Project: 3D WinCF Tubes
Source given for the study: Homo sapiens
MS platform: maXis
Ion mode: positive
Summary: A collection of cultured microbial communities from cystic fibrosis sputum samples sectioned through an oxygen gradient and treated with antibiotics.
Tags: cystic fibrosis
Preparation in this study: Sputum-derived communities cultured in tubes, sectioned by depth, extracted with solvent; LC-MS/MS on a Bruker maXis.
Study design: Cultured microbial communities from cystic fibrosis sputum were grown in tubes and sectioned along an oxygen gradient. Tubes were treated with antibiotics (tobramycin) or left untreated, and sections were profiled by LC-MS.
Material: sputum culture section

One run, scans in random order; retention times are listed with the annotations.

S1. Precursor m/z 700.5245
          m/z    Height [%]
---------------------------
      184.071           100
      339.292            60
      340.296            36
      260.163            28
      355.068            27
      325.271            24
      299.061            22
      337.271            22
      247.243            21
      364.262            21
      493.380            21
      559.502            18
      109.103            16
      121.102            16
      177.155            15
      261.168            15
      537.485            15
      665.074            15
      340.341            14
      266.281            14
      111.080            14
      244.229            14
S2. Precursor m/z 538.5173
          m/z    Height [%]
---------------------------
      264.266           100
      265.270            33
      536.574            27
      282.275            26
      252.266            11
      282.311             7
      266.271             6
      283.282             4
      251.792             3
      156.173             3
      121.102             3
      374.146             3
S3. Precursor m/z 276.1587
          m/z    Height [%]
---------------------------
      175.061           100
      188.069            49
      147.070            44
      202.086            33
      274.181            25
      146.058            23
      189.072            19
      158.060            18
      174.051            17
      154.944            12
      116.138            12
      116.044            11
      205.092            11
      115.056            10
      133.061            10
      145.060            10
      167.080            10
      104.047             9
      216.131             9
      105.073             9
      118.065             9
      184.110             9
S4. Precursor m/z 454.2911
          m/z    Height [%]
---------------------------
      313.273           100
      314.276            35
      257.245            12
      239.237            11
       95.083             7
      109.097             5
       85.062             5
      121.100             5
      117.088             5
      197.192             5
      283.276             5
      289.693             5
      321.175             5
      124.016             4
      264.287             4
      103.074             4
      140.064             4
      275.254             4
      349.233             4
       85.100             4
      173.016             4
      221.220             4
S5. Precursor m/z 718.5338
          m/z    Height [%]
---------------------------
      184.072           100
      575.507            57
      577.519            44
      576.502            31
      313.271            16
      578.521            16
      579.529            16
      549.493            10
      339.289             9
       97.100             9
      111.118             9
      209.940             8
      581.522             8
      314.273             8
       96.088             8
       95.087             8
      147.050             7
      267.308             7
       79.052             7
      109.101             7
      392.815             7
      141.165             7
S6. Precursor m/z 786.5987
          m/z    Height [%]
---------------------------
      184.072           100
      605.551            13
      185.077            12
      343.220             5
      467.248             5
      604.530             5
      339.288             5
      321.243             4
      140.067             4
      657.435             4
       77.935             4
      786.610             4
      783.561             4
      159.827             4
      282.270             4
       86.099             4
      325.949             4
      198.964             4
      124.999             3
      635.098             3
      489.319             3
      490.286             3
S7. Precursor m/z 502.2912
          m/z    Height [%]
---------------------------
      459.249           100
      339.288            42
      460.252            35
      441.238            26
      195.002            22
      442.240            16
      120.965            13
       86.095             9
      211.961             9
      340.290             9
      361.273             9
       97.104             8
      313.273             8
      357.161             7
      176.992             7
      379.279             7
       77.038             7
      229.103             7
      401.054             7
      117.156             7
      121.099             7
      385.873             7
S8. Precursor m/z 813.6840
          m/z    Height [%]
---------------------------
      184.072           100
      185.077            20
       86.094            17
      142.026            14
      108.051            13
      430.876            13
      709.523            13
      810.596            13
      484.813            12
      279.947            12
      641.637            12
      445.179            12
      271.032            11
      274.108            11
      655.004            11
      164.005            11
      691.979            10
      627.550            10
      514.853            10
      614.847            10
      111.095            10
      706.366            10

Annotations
S1 (700.5245): Precursor ion composition C39H75NO7P+; no structure assigned. It comes off at 10.1 min.
Fragment ions: m/z 537.485 C34H65O4+ | m/z 493.380 C30H54O3P+ | m/z 337.271 C21H37O3+ | m/z 325.271 C20H37O3+ | m/z 266.281 C18H36N+ | m/z 260.163 C16H22NO2+ | m/z 247.243 C18H31+ | m/z 121.102 C9H13+ | m/z 111.080 C7H11O+
S2 (538.5173): Lipid: Cer 18:1;O2/16:0 (C34H67NO3, [M+H]+). Double-bond positions are not determined. It comes off at 12.6 min.
Fragment ions: m/z 264.266 C18H34N+ | m/z 252.266 C17H34N+
S3 (276.1587): Ion C16H22NO3+, likely [M+H]+ of C16H21NO3; structure open. It comes off at 6.9 min.
Chance of each structure for C16H21NO3 [M+H]+: 3-hydroxy-2-(7-hydroxyheptyl)-1H-quinolin-4-one, OCCCCCCCc1nc2ccccc2c(O)c1O (in silico) 0.11 | CCCC(O)CCCc1nc2ccccc2c(O)c1O (in silico) 0.03 | other 0.86
Fragment ions: m/z 202.086 C12H12NO2+ | m/z 188.069 C11H10NO2+ | m/z 184.110 C13H14N+ | m/z 158.060 C10H8NO+ | m/z 118.065 C8H8N+
S4 (454.2911): Lipid: LPE 16:0 (C21H44NO7P, [M+H]+). The spectrum gives chain length, not branching or attachment site. It comes off at 6.6 min.
Fragment ions: m/z 349.233 C21H33O4+ | m/z 313.273 C19H37O3+ | m/z 257.245 C16H33O2+ | m/z 239.237 C16H31O+ | m/z 124.016 C2H7NO3P+ | m/z 121.100 C9H13+ | m/z 103.074 C5H11O2+ | m/z 85.100 C6H13+
S5 (718.5338): Ion formula C39H77NO8P+; adduct and structure open. Class: Glycerophospholipids. It comes off at 7.8 min.
Fragment ions: m/z 577.519 C37H69O4+ | m/z 339.289 C21H39O3+ | m/z 313.271 C19H37O3+ | m/z 109.101 C8H13+ | m/z 97.100 C7H13+
S6 (786.5987): Ion formula C44H85NO8P+; adduct and structure open. Class: Glycerophospholipids. It comes off at 7.2 min.
Fragment ions: m/z 605.551 C39H73O4+ | m/z 604.530 C38H70NO4+ | m/z 339.288 C21H39O3+ | m/z 321.243 C20H33O3+
S7 (502.2912): [M+Na]+ of C23H46NO7P. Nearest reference: LPE 18:1; the fit is partial. It comes off at 6.8 min.
Fragment ions: m/z 459.249 C21H41NaO7P+ | m/z 441.238 C21H39NaO6P+ | m/z 379.279 C21H40NaO4+ | m/z 195.002 C3H9NaO6P+ | m/z 176.992 C3H7NaO5P+
S8 (813.6840): [M+H]+ of SM 42:2;O2, C47H93N2O6P (rule-based lipid annotation). It comes off at 13.4 min.
Fragment ions: m/z 142.026 C2H9NO4P+
